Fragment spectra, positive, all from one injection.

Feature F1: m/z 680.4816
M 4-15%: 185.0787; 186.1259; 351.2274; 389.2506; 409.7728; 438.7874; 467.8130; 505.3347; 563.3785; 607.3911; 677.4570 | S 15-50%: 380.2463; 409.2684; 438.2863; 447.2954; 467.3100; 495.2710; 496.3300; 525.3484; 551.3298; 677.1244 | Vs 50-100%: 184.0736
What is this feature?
The ion is C42H67NO4P+. Another ion of the same compound would help confirm this. Retention 11.8 min.
Annotated peaks: 184.0736 C5H15NO4P+; 525.3484 C33H50O3P+; 551.3298 C34H48O4P+; 607.3911 C38H56O4P+

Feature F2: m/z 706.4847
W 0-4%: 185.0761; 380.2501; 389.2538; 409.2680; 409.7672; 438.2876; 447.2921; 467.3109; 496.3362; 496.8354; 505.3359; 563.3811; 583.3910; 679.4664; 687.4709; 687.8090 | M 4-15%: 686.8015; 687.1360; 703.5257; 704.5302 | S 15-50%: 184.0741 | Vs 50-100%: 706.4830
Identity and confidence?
[M+H]+ of PC O-32:7, C40H68NO7P (rule-based lipid annotation). Only the total of carbons and double bonds is known. Retention 12.2 min.
Annotated peaks: 184.0741 C5H15NO4P+; 706.4830 precursor

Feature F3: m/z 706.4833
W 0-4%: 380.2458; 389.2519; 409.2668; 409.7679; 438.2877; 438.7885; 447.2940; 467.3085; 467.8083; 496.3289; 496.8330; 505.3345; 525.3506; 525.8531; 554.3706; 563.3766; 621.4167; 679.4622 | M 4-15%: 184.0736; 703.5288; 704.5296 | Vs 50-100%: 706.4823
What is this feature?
Lipid: PC O-32:7 (C40H68NO7P, [M+H]+). Retention 12.2 min.
Annotated peaks: 184.0736 C5H15NO4P+; 505.3345 C29H48NO4P+•; 563.3766 C32H54NO5P+•; 621.4167 C35H60NO6P+•; 679.4622 C38H66NO7P+•; 706.4823 precursor

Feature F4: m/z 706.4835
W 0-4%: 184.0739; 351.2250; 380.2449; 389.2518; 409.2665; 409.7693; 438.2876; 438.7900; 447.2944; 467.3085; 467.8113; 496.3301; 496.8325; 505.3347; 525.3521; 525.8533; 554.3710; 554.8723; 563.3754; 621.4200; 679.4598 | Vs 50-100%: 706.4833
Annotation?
Lipid: PC O-32:7 (C40H68NO7P, [M+H]+). Sum composition; the individual chains are not resolved. Retention 12.3 min.
Annotated peaks: 184.0739 C5H15NO4P+; 505.3347 C29H48NO4P+•; 563.3754 C32H54NO5P+•; 621.4200 C35H60NO6P+•; 679.4598 C38H66NO7P+•; 706.4833 precursor

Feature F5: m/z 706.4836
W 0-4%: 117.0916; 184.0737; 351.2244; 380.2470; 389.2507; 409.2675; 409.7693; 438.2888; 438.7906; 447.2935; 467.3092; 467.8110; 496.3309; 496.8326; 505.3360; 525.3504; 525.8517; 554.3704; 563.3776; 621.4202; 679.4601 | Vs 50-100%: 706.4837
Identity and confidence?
ether phosphatidylcholine; PC O-32:7; C40H68NO7P; [M+H]+. Retention 12.3 min.
Annotated peaks: 117.0916 C6H13O2+; 184.0737 C5H15NO4P+; 380.2470 C22H37O3P+•; 447.2935 C26H42NO3P+•; 505.3360 C29H48NO4P+•; 563.3776 C32H54NO5P+•; 621.4202 C35H60NO6P+•; 679.4601 C38H66NO7P+•; 706.4837 precursor

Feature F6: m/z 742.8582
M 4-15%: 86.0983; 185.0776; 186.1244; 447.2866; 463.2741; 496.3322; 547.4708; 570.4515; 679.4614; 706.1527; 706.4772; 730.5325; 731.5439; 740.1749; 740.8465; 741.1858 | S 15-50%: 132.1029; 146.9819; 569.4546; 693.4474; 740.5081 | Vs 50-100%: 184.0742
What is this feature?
Unknown. Retention 12.4 min.

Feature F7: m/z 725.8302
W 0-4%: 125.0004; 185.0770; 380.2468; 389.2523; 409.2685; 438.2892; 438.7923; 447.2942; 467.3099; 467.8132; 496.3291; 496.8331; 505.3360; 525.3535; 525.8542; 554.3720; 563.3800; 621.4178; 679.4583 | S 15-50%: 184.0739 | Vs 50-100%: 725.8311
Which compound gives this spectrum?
Not annotated. Retention 12.6 min.

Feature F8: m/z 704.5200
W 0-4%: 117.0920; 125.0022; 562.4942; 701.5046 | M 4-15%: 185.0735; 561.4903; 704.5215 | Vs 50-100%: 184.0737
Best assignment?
Lipid: PC 30:1 (C38H74NO8P, [M+H]+). Retention 12.6 min.
Annotated peaks: 184.0737 C5H15NO4P+; 561.4903 C36H65O4+; 704.5215 precursor

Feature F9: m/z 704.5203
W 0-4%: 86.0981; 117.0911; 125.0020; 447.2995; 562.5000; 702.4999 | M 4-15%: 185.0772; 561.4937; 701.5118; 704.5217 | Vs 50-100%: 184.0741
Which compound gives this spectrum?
Fragments are those of a phosphatidylcholine. Mass fits PC 30:1, C38H74NO8P, as [M+H]+. Retention 12.7 min.
Annotated peaks: 184.0741 C5H15NO4P+; 704.5217 precursor

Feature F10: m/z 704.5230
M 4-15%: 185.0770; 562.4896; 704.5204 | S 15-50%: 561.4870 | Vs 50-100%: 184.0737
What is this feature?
Level 3: PC 30:1 | C38H74NO8P | [M+H]+. Retention 13.1 min.
Annotated peaks: 184.0737 C5H15NO4P+; 561.4870 C36H65O4+; 704.5204 precursor

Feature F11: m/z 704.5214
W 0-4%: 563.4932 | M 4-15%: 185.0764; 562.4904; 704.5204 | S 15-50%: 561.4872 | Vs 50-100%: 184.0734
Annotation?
PC 30:1, C38H74NO8P, [M+H]+; phosphatidylcholine by its class-specific fragments. Retention 13.1 min.
Annotated peaks: 184.0734 C5H15NO4P+; 561.4872 C36H65O4+; 704.5204 precursor

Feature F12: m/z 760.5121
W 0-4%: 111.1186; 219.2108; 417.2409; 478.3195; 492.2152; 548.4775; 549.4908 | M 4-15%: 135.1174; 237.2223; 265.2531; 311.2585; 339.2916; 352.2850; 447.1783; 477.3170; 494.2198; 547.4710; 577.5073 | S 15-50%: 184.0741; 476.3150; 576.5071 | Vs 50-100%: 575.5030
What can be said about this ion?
Lipid: PS 34:2 (C40H74NO10P, [M+H]+). Only the total of carbons and double bonds is known. Retention 13.2 min.
Annotated peaks: 135.1174 C10H15+; 237.2223 C16H29O+; 265.2531 C18H33O+; 311.2585 C19H35O3+; 339.2916 C21H39O3+; 352.2850 C21H38NO3+; 447.1783 C20H32O9P+; 476.3150 C24H47NO6P+; 575.5030 C37H67O4+

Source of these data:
Source given for the study: food metagenome
Instrument: maXis
Extract: ethanol
Material: food and beverage
Method: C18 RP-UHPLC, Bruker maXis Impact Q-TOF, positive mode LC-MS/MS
Dataset: Global Foodomics dataset 3500
MassIVE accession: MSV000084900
